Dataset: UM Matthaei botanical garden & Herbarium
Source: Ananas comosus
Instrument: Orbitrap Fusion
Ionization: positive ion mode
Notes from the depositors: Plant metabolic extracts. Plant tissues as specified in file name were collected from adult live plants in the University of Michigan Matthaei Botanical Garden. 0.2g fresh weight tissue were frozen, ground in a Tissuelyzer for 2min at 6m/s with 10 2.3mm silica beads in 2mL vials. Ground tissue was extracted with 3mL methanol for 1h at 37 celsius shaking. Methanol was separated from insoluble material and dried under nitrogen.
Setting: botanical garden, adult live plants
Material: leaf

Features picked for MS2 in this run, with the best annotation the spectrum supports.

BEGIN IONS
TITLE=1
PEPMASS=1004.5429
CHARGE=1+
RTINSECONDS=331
85.029 247 C4H5O2+
97.029 295 C5H5O2+
115.039 181 C5H7O3+
127.039 129
145.049 180 C6H9O4+
157.049 999 C7H9O4+
161.133 20
163.060 34
175.060 967 C7H11O5+
201.164 23
417.314 30
435.326 699 C30H43O2+
453.336 369 C30H45O3+
471.347 23
627.390 67 C37H55O8+
END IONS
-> Likely formula C49H78O20 ([M+NH4]+, ion C49H82NO20+). Likely class: Steroids and steroid derivatives.
Ranked candidates for C49H78O20 [M+NH4]+: CC(=O)OC1C(OC2CCC3(C)C(CCC4(C)C3CC=C3C5C(C(=O)OC6OC(CO)C(O)C(O)C6O)(CCC34C)CC(O)C(C)C5(C)O)C2(C)C)OCC(O)C1OC1OC(CO)C(O)C(O)C1O, p=0.07; CC(=O)OC1C(OC2CCC34CC35CCC3(C)C6C(C)CC7OC6(OC7C(C)(C)OC6OC(CO)C(O)C(O)C6O)C(O)C3(C)C5CCC4C2(C)C)OCC(O)C1OC1OC(CO)C(O)C(O)C1O (in silico), p=0.05; none of these, p=0.88

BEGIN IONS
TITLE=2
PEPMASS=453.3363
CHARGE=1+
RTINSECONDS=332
95.086 88 C7H11+
107.086 36 C8H11+
109.101 48 C8H13+
119.086 28 C9H11+
121.101 41 C9H13+
133.101 29 C10H13+
135.117 45 C10H15+
145.101 34 C11H13+
147.117 50 C11H15+
149.133 29 C11H17+
159.117 57 C12H15+
161.132 42 C12H17+
171.117 39 C13H15+
173.133 81 C13H17+
175.148 58 C13H19+
185.132 100 C14H17+
187.148 96 C14H19+
189.163 33 C14H21+
191.143 39
197.132 28 C15H17+
199.148 33 C15H19+
201.163 55 C15H21+
211.147 26 C16H19+
225.164 30 C17H21+
239.179 28 C18H23+
247.170 30
253.194 36 C19H25+
295.242 49
313.215 32 C21H29O2+
313.253 30
339.231 30
407.329 72
417.315 43
420.303 26
435.326 794 C30H43O2+ (loss of H2O)
453.336 999 C30H45O3+ precursor
END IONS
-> Level 3: related to the [M+H-H2O]+ ion of Maslinic acid, CC1(C)CCC2(C(=O)O)CCC3(C)C(=CCC4C5(C)CC(O)C(O)C(C)(C)C5CCC43C)C2C1, with -H2 (-2.0157 Da). 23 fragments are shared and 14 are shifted. Ion formula C30H45O3+. The link is tentative. Co-elutes with 1, which gives this ion as a fragment: possibly formed in the source.

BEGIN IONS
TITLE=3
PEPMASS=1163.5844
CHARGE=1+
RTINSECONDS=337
81.034 28
85.029 158 C4H5O2+
95.086 21
97.029 47 C5H5O2+
109.029 119 C6H5O2+
127.039 258
145.049 144 C6H9O4+
149.133 23
161.132 23
163.060 21
169.050 135 C8H9O4+
173.132 21
175.148 26
187.060 330 C8H11O5+
187.148 36
189.163 24
191.179 21
203.179 25
205.071 999 C8H13O6+
271.080 24
367.123 43 C14H23O11+
419.331 21
437.341 411 C30H45O2+
455.352 95 C30H47O3+
END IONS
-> Ion formula C56H91O25+; adduct and structure open.

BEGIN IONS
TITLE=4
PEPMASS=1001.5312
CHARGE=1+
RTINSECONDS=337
81.034 24
85.029 166 C4H5O2+
95.086 32
97.029 47 C5H5O2+
99.045 22
109.029 149 C6H5O2+
109.102 45 C8H13+
127.039 292
135.117 21
145.049 150 C6H9O4+
159.117 24
169.050 151 C8H9O4+
173.132 32
187.060 387 C8H11O5+
187.148 65 C14H19+
189.164 26
191.179 29
201.164 40
203.180 56 C15H23+
205.071 999 C8H13O6+
409.347 21
419.329 21
437.341 462 C30H45O2+
455.350 84 C30H47O3+
END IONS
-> Ion formula C50H81O20+; adduct and structure open.

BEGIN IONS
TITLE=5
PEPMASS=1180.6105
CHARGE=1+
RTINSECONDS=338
85.029 219 C4H5O2+
95.086 49 C7H11+
97.029 71 C5H5O2+
109.029 110 C6H5O2+
109.101 49 C8H13+
121.101 28
127.039 272
135.117 27
145.049 201 C6H9O4+
147.117 33
149.133 24
159.117 30
161.132 31
163.060 35
163.147 22
169.049 125 C8H9O4+
173.132 37
175.148 45 C13H19+
187.060 284 C8H11O5+
187.148 80 C14H19+
189.163 42 C14H21+
191.179 61 C14H23+
201.163 39
203.179 86 C15H23+
205.071 999 C8H13O6+
215.180 21
247.169 44 C16H23O2+
249.185 22
271.081 22
349.112 23
367.123 71 C14H23O11+
409.347 56 C29H45O+
419.332 30
437.341 739 C30H45O2+
455.352 149 C30H47O3+
END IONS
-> Likely formula C56H90O25 ([M+NH4]+, ion C56H94NO25+).

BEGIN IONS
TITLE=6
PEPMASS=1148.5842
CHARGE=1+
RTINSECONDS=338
81.034 23
81.070 20
85.029 493 C4H5O2+
95.086 23
97.029 440 C5H5O2+
99.044 70 C5H7O2+
103.039 350 C4H7O3+
109.029 79 C6H5O2+
115.039 174 C5H7O3+
127.039 863
145.050 671 C6H9O4+
145.101 32
149.132 21
157.049 859 C7H9O4+
163.060 732 C6H11O5+
169.049 30
173.133 21
175.060 999 C7H11O5+
187.060 92 C8H11O5+
205.070 54 C8H13O6+
253.071 47 C12H13O6+
271.081 274 C12H15O7+
289.092 224 C12H17O8+
307.102 406 C12H19O9+
407.331 22
417.316 43 C30H41O+
435.325 722 C30H43O2+
453.336 360 C30H45O3+
471.350 23
481.158 20
627.391 48
END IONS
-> Likely formula C55H86O24 ([M+NH4]+, ion C55H90NO24+).

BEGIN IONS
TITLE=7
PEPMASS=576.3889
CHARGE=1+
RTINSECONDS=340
81.070 40
95.086 183 C7H11+
107.086 53 C8H11+
109.101 224 C8H13+
119.086 41 C9H11+
121.101 67 C9H13+
123.116 45 C9H15+
133.101 38
135.117 55 C10H15+
137.132 36
145.102 53 C11H13+
147.117 82 C11H15+
149.133 95 C11H17+
159.117 80 C12H15+
161.132 101 C12H17+
163.148 65 C12H19+
173.133 100 C13H17+
175.148 262 C13H19+
177.164 36
187.148 241 C14H19+
189.164 123 C14H21+
201.164 154 C15H21+
203.180 64 C15H23+
205.159 43 C14H21O+
215.179 30
231.174 41 C16H23O+
235.169 48 C15H23O2+
241.195 38
249.184 124 C16H25O2+
255.211 39
275.199 48 C18H27O2+
313.253 37
409.347 76 C29H45O+
419.329 42
437.341 999 C30H45O2+
455.352 80 C30H47O3+
END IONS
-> Ion formula C33H54NO7+; adduct and structure open.

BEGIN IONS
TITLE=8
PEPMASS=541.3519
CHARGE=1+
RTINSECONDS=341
81.070 227 C6H9+
93.070 115 C7H9+
95.086 485 C7H11+
105.070 96 C8H9+
107.086 177 C8H11+
109.101 550 C8H13+
119.086 138 C9H11+
121.101 333 C9H13+
123.117 167 C9H15+
131.086 72 C10H11+
133.101 247 C10H13+
135.117 257 C10H15+
145.101 156 C11H13+
147.117 342 C11H15+
149.132 127 C11H17+
159.117 204 C12H15+
161.132 340 C12H17+
163.149 132 C12H19+
173.133 413 C13H17+
175.148 262 C13H19+
177.164 168 C13H21+
187.148 464 C14H19+
189.164 666 C14H21+
191.179 455 C14H23+
199.148 98 C15H19+
201.164 999 C15H21+
203.179 774 C15H23+
215.179 189 C16H23+
217.195 168 C16H25+
229.158 91 C16H21O+
233.154 135 C15H21O2+
235.170 79 C15H23O2+
247.169 398 C16H23O2+
379.244 68
419.332 123 C30H43O+
437.342 985 C30H45O2+
END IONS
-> Ion formula C33H49O6+; adduct and structure open.
